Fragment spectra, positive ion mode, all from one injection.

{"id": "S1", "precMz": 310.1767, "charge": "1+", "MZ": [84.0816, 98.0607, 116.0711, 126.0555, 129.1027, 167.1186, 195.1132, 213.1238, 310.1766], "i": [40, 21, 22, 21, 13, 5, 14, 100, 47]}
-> Ion C15H24N3O4+, likely [M+H]+ of C15H23N3O4; structure open. Confidence 0.97. Elutes at 48 s.
Peaks:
  310.1766 = C15H24N3O4+ (precursor)
  213.1238 = C10H17N2O3+
  195.1132 = C10H15N2O2+
  167.1186 = C9H15N2O+
  129.1027 = C6H13N2O+
  126.0555 = C6H8NO2+
  116.0711 = C5H10NO2+
  98.0607 = C5H8NO+
  84.0816 = C5H10N+
Chance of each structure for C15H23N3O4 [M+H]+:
  0.48 Pro-Pro-Pro, O=C(O)C1CCCN1C(=O)C1CCCN1C(=O)C1CCCN1
  0.03 H-Lys-Tyr-OH, NCCCCC(N)C(=O)NC(Cc1ccc(O)cc1)C(=O)O
  0.49 none of these

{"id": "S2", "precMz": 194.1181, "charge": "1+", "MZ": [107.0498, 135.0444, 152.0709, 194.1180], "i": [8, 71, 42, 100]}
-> Ion formula C11H16NO2+; adduct and structure open. Confidence 1.00. Elutes at 100 s.
Peaks:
  194.1180 = C11H16NO2+ (precursor)
  152.0709 = C8H10NO2+
  135.0444 = C8H7O2+
  107.0498 = C7H7O+
Chance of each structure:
  0.14 isoproterenol, CC(C)NCC(O)c1ccc(O)c(O)c1 as [M+H-H2O]+
  0.06 2-phenyl-2-(propan-2-ylamino)acetic acid, CC(C)NC(C(=O)O)c1ccccc1 as [M+H]+
  0.05 (4-carboxyphenyl)methyl-trimethylazanium, C[N+](C)(C)Cc1ccc(C(=O)O)cc1 as [M]+
  0.04 2-phenyl-2-(propylamino)acetic acid, CCCNC(C(=O)O)c1ccccc1 as [M+H]+
  0.71 none of these

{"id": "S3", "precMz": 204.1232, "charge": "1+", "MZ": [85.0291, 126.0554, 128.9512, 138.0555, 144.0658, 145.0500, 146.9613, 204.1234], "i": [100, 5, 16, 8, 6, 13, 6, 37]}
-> Acetylcarnitine, CC(=O)OC(CC(=O)O)C[N+](C)(C)C; C9H18NO4, [M]+. No standard was run. Confidence 0.94. Elutes at 44 s.
Peaks:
  204.1234 = C9H18NO4+ (precursor)
  145.0500 = C6H9O4+ (*CC(CC(=O)O)OC(C)=O)
  144.0658 = C6H10NO3+
  138.0555 = C7H8NO2+
  126.0554 = C6H8NO2+
  85.0291 = C4H5O2+ acylcarnitine marker
Chance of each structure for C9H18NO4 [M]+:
  0.94 Acetylcarnitine, CC(=O)OC(CC(=O)O)C[N+](C)(C)C
  0.06 none of these

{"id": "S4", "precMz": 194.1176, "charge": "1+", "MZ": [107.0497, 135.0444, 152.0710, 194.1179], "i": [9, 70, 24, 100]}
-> Ion formula C11H16NO2+; adduct and structure open. Confidence 1.00. Elutes at 64 s.
Peaks:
  194.1179 = C11H16NO2+ (precursor)
  152.0710 = C8H10NO2+
  135.0444 = C8H7O2+
  107.0497 = C7H7O+
Chance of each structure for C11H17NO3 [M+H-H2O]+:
  0.30 isoproterenol, CC(C)NCC(O)c1ccc(O)c(O)c1
  0.70 none of these

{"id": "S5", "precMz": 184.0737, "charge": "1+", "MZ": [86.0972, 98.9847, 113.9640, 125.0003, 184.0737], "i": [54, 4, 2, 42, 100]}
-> Phosphocholine, C[N+](C)(C)CCOP(=O)([O-])O; C5H15NO4P, [M]+. No standard was run. Confidence 0.95. Elutes at 54 s.
Peaks:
  184.0737 = C5H15NO4P+ (precursor)
  125.0003 = C2H6O4P+
  98.9847 = H4O4P+
  86.0972 = C5H12N+
Chance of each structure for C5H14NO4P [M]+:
  0.95 Phosphocholine, C[N+](C)(C)CCOP(=O)([O-])O
  0.05 none of these

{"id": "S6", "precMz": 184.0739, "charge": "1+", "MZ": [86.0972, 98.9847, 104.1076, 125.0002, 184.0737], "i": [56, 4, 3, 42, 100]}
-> Phosphocholine, C[N+](C)(C)CCOP(=O)([O-])O; C5H15NO4P, [M]+. No standard was run. Confidence 0.96. Elutes at 47 s.
Peaks:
  184.0737 = C5H15NO4P+ (precursor)
  125.0002 = C2H6O4P+
  104.1076 = C5H14NO+ choline
  98.9847 = H4O4P+
  86.0972 = C5H12N+
Chance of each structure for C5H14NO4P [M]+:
  0.96 Phosphocholine, C[N+](C)(C)CCOP(=O)([O-])O
  0.04 none of these

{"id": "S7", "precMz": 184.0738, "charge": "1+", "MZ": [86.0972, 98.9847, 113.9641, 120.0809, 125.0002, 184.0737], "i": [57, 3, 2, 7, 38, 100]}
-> Phosphocholine, C[N+](C)(C)CCOP(=O)([O-])O; C5H15NO4P, [M]+. No standard was run. Confidence 0.94. Elutes at 64 s.
Peaks:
  184.0737 = C5H15NO4P+ (precursor)
  125.0002 = C2H6O4P+
  98.9847 = H4O4P+
  86.0972 = C5H12N+
Chance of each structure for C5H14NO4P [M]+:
  0.94 Phosphocholine, C[N+](C)(C)CCOP(=O)([O-])O
  0.06 none of these

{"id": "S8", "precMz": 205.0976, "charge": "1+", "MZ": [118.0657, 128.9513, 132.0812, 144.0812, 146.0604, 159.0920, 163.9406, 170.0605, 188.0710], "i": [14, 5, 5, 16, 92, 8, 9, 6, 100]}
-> [M+H]+, C11H12N2O2, NC(Cc1c[nH]c2ccccc12)C(=O)O, Tryptophan [level 2] The isomer O=C(O)CNCc1c[nH]c2ccccc12 fits about as well. Elutes at 118 s.
Peaks:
  188.0710 = C11H10NO2+
  170.0605 = C11H8NO+
  159.0920 = C10H11N2+
  146.0604 = C9H8NO+
  144.0812 = C10H10N+
  132.0812 = C9H10N+
  118.0657 = C8H8N+

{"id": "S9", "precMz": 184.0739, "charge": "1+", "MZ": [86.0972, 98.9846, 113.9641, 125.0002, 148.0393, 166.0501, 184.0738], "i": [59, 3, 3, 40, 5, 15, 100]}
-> Phosphocholine, C5H15NO4P, [M]+, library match (level 2). SMILES C[N+](C)(C)CCOP(=O)(O)O. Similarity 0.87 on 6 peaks. Elutes at 59 s.
Peaks:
  184.0738 = C5H15NO4P+ (precursor)
  125.0002 = C2H6O4P+
  98.9846 = H4O4P+
  86.0972 = C5H12N+

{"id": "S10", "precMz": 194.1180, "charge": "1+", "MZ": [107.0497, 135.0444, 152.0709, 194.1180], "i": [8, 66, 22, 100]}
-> Ion formula C11H16NO2+; adduct and structure open. Confidence 0.99. Elutes at 95 s.
Peaks:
  194.1180 = C11H16NO2+ (precursor)
  152.0709 = C8H10NO2+
  135.0444 = C8H7O2+
  107.0497 = C7H7O+
Chance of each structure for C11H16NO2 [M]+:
  0.15 (4-carboxyphenyl)methyl-trimethylazanium, C[N+](C)(C)Cc1ccc(C(=O)O)cc1
  0.07 C[N+](C)(C)CC(=O)c1ccc(O)cc1 (in silico)
  0.78 none of these

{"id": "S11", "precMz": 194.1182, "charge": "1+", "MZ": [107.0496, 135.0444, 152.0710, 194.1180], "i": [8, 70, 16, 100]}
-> Ion C11H16NO2+, likely [M+H]+ of C11H15NO2; structure open. Confidence 0.91. Elutes at 161 s.
Peaks:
  194.1180 = C11H16NO2+ (precursor)
  152.0710 = C8H10NO2+
  135.0444 = C8H7O2+
  107.0496 = C7H7O+
Chance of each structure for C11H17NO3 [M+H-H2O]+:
  0.10 isoproterenol, CC(C)NCC(O)c1ccc(O)c(O)c1
  0.90 none of these

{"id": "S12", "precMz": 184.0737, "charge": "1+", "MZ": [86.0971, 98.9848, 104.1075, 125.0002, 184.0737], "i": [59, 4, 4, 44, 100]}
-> Phosphocholine, C[N+](C)(C)CCOP(=O)([O-])O; C5H15NO4P, [M]+. No standard was run. Confidence 0.96. Elutes at 36 s.
Peaks:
  184.0737 = C5H15NO4P+ (precursor)
  125.0002 = C2H6O4P+
  104.1075 = C5H14NO+ choline
  98.9848 = H4O4P+
  86.0971 = C5H12N+
Chance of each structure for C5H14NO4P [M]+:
  0.96 Phosphocholine, C[N+](C)(C)CCOP(=O)([O-])O
  0.04 none of these

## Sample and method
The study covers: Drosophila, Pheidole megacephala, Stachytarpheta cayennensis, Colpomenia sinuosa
MS platform: Q Exactive
Latitude and longitude as deposited: 21.63 N, 158.05 W
Material: insect
Extract: methanol-water (4:1)
Method: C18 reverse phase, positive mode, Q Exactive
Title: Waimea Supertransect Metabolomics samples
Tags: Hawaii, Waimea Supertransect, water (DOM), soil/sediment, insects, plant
